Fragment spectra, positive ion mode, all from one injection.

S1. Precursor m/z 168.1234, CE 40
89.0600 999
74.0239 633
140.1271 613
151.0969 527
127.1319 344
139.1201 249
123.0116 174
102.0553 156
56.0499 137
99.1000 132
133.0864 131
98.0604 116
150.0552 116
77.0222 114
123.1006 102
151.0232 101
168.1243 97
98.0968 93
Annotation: The ion is C6H18NO4+. Class: Organooxygen compounds. (p = 0.99). It comes off at 8.0 min.
Annotated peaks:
m/z 168.1243 C6H18NO4+ precursor
m/z 151.0969 C6H15O4+ loss of NH3
m/z 133.0864 C6H13O3+ loss of H2O + NH3
m/z 89.0600 C4H9O2+ loss of C2H9NO2

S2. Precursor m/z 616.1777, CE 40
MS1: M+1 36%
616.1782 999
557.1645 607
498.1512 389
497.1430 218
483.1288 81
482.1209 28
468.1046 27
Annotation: No annotation. It comes off at 8.0 min.

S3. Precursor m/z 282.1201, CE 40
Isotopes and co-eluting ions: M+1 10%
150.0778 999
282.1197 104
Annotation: The ion is C11H16N5O4+. (p = 0.92). It comes off at 8.0 min.
Annotated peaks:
m/z 282.1197 C11H16N5O4+ precursor
m/z 150.0778 C6H8N5+

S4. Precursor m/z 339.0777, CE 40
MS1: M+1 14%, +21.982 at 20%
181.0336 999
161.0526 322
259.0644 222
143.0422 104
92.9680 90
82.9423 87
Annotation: Unknown. It comes off at 8.0 min.

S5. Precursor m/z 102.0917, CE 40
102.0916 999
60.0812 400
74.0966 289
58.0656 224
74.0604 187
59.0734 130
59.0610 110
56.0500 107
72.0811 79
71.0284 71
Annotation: The ion is C5H12NO+. (p = 1.00). It comes off at 8.0 min.
Annotated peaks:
m/z 102.0916 C5H12NO+ precursor
m/z 74.0966 C4H12N+ loss of CO
m/z 74.0604 C3H8NO+ loss of C2H4
m/z 72.0811 C4H10N+ loss of CH2O
m/z 60.0812 C3H10N+ loss of C2H2O
m/z 58.0656 C3H8N+ loss of C2H4O
m/z 56.0500 C3H6N+ loss of C2H6O

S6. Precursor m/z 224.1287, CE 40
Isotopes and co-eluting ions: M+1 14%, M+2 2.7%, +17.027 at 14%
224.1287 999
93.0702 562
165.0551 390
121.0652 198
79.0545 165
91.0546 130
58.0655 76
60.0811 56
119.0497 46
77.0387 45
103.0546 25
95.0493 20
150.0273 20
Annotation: The ion is C12H18NO3+. (p = 1.00). It comes off at 8.0 min.
Annotated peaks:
m/z 224.1287 C12H18NO3+ precursor
m/z 165.0551 C9H9O3+ loss of C3H9N
m/z 121.0652 C8H9O+
m/z 119.0497 C8H7O+
m/z 103.0546 C8H7+
m/z 93.0702 C7H9+
m/z 91.0546 C7H7+
m/z 79.0545 C6H7+
m/z 77.0387 C6H5+
m/z 60.0811 C3H10N+
m/z 58.0655 C3H8N+
Ranked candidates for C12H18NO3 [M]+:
tyrosine betaine, C[N+](C)(C)C(Cc1ccc(O)cc1)C(=O)O, p=0.10
C[N+](C)(C)CC(OC(=O)O)c1ccccc1 (in silico), p=0.05
something else, p=0.85

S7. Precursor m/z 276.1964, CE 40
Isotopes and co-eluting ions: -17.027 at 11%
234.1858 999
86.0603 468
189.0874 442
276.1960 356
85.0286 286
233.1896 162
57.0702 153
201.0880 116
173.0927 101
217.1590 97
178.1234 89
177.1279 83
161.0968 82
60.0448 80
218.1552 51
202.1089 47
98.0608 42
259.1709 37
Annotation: The ion is C17H26NO2+. (p = 0.95). It comes off at 8.0 min.
Annotated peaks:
m/z 276.1960 C17H26NO2+ precursor
m/z 234.1858 C15H24NO+ loss of C2H2O
m/z 218.1552 C14H20NO+ loss of C3H6O
m/z 217.1590 C15H21O+ loss of C2H5NO
m/z 178.1234 C11H16NO+ loss of C6H10O
m/z 177.1279 C12H17O+ loss of C5H9NO
m/z 161.0968 C11H13O+
m/z 98.0608 C5H8NO+
m/z 86.0603 C4H8NO+
m/z 85.0286 C4H5O2+
m/z 60.0448 C2H6NO+
m/z 57.0702 C4H9+

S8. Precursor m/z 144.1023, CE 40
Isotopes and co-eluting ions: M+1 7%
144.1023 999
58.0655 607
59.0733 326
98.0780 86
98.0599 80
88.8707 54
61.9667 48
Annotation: The ion is C7H14NO2+. (p = 1.00). It comes off at 8.0 min.
Annotated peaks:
m/z 144.1023 C7H14NO2+ precursor
m/z 98.0599 C5H8NO+ loss of C2H6O
m/z 58.0655 C3H8N+ loss of C4H6O2
Ranked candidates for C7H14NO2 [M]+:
trimethyl-(2-oxooxolan-3-yl)azanium, C[N+](C)(C)C1CCOC1=O, p=0.15
4-(trimethylammonio)but-2-enoate, C[N+](C)(C)CC=CC(=O)O, p=0.07
something else, p=0.78

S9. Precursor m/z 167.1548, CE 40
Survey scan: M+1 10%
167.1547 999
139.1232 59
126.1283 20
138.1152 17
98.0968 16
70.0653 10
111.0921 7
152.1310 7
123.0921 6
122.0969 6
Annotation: The ion is C10H19N2+. (p = 1.00). It comes off at 8.0 min.
Annotated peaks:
m/z 167.1547 C10H19N2+ precursor
m/z 139.1232 C8H15N2+ loss of C2H4
m/z 126.1283 C8H16N+ loss of C2H3N
m/z 123.0921 C7H11N2+ loss of C3H8
m/z 122.0969 C8H12N+ loss of C2H7N
m/z 111.0921 C6H11N2+ loss of C4H8
m/z 98.0968 C6H12N+ loss of C4H7N
m/z 70.0653 C4H8N+ loss of C6H11N

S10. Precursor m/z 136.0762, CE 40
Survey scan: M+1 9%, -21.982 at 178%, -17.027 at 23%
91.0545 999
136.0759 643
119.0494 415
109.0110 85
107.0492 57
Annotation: The ion is C8H10NO+. May be an in-source fragment. (p = 1.00). It comes off at 8.0 min.
Annotated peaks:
m/z 136.0759 C8H10NO+ precursor
m/z 119.0494 C8H7O+ loss of NH3
m/z 107.0492 C7H7O+ loss of CH3N
m/z 91.0545 C7H7+ loss of CH3NO

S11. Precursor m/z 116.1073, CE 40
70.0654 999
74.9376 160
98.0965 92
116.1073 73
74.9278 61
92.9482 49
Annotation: The ion is C6H14NO+. (p = 1.00). It comes off at 8.0 min.
Annotated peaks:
m/z 116.1073 C6H14NO+ precursor
m/z 98.0965 C6H12N+ loss of H2O
m/z 70.0654 C4H8N+ loss of C2H6O

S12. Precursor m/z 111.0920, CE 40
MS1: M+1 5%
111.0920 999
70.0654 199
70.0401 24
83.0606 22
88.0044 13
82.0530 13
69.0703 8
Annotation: The ion is C6H11N2+. (p = 0.99). It comes off at 8.1 min.
Annotated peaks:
m/z 111.0920 C6H11N2+ precursor
m/z 83.0606 C4H7N2+ loss of C2H4
m/z 70.0654 C4H8N+ loss of C2H3N

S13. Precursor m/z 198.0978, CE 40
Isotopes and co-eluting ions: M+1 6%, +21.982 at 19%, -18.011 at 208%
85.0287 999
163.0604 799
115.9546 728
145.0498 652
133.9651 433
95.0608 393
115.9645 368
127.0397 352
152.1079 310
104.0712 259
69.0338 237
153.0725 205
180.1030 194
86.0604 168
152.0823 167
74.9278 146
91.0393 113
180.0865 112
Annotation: The ion is C6H16NO6+. (p = 0.94). It comes off at 8.1 min.
Annotated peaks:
m/z 180.0865 C6H14NO5+ loss of H2O
m/z 163.0604 C6H11O5+ loss of H2O + NH3
m/z 145.0498 C6H9O4+ loss of 2 H2O + NH3
m/z 127.0397 C6H7O3+ loss of H9NO3
m/z 104.0712 C4H10NO2+ loss of C2H6O4
m/z 91.0393 C3H7O3+
m/z 86.0604 C4H8NO+
m/z 85.0287 C4H5O2+
m/z 69.0338 C4H5O+

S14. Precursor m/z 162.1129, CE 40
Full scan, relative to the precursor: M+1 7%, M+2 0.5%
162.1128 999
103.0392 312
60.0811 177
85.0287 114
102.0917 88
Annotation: The ion is C7H16NO3+. (p = 1.00). It comes off at 8.1 min.
Annotated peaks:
m/z 162.1128 C7H16NO3+ precursor
m/z 103.0392 C4H7O3+ loss of C3H9N
m/z 102.0917 C5H12NO+ loss of C2H4O2
m/z 85.0287 C4H5O2+ loss of C3H11NO
m/z 60.0811 C3H10N+

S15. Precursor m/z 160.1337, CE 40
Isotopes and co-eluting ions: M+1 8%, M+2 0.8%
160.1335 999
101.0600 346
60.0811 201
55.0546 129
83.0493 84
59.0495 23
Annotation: The ion is C8H18NO2+. (p = 1.00). It comes off at 8.1 min.
Annotated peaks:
m/z 160.1335 C8H18NO2+ precursor
m/z 101.0600 C5H9O2+ loss of C3H9N
m/z 83.0493 C5H7O+ loss of C3H11NO
m/z 60.0811 C3H10N+
m/z 59.0495 C3H7O+
m/z 55.0546 C4H7+

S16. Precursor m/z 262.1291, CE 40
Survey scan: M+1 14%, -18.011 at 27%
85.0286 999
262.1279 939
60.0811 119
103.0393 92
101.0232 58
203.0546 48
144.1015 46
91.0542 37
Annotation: CAR 4:1;O2, C11H19NO6, [M+H]+ (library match). Class: acylcarnitine. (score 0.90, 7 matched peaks). It comes off at 8.1 min.
Annotated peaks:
m/z 262.1279 C11H20NO6+ precursor
m/z 144.1015 C7H14NO2+
m/z 103.0393 C4H7O3+
m/z 101.0232 C4H5O3+
m/z 85.0286 C4H5O2+
m/z 60.0811 C3H10N+

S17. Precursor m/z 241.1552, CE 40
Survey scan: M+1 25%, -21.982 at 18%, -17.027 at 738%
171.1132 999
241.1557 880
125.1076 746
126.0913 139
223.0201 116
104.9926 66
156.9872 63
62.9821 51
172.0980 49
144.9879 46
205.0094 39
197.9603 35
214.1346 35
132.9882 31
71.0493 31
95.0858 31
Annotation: The ion is C12H21N2O3+. Class: Carboxylic acids and derivatives. (p = 0.91). It comes off at 8.1 min.
Annotated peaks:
m/z 241.1557 C12H21N2O3+ precursor
m/z 172.0980 C8H14NO3+ loss of C4H7N
m/z 171.1132 C8H15N2O2+ loss of C4H6O
m/z 126.0913 C7H12NO+
m/z 125.1076 C7H13N2+

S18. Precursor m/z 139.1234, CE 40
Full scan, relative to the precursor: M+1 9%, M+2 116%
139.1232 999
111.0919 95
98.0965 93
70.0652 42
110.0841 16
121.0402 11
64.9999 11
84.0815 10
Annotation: The ion is C8H15N2+. (p = 1.00). It comes off at 8.1 min.
Annotated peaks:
m/z 139.1232 C8H15N2+ precursor
m/z 111.0919 C6H11N2+ loss of C2H4
m/z 98.0965 C6H12N+ loss of C2H3N
m/z 84.0815 C5H10N+ loss of C3H5N
m/z 70.0652 C4H8N+ loss of C4H7N

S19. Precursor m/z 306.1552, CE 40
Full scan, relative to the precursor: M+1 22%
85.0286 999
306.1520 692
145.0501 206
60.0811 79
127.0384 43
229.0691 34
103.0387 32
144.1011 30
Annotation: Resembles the [M+H]+ spectrum of CAR 4:1;O2 (m/z 262.1285); the precursor differs by +C2H4O. That gives C13H23NO7 ([M+H]+). Treat the relationship as a lead only. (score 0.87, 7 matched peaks). It comes off at 8.1 min.
Annotated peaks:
m/z 306.1520 C13H24NO7+ precursor
m/z 145.0501 C6H9O4+
m/z 103.0387 C4H7O3+
m/z 85.0286 C4H5O2+
m/z 60.0811 C3H10N+

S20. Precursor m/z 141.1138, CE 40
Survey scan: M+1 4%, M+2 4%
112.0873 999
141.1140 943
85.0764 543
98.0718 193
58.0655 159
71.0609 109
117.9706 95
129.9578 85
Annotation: Putatively Methenamine (C6H12N4, [M+H]+): C1N2CN3CN1CN(C2)C3. Compound class: Triazinanes. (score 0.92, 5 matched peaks). It comes off at 8.1 min.
Annotated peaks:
m/z 141.1140 C6H13N4+ precursor
m/z 112.0873 C5H10N3+ loss of CH3N
m/z 98.0718 C4H8N3+ loss of C2H5N
m/z 85.0764 C4H9N2+ loss of C2H4N2
m/z 71.0609 C3H7N2+ loss of C3H6N2
m/z 58.0655 C3H8N+ loss of C3H5N3

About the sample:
Acquired on: Thermo Q Exactive HF-X Orbitrap
Sample metadata: method: positive ion data-dependent MS/MS; run type: pooled QC; material: Blood (serum); chromatography: HILIC; SeQuant ZIC- pHILIC (150 x 2.1mm,5um)
Project: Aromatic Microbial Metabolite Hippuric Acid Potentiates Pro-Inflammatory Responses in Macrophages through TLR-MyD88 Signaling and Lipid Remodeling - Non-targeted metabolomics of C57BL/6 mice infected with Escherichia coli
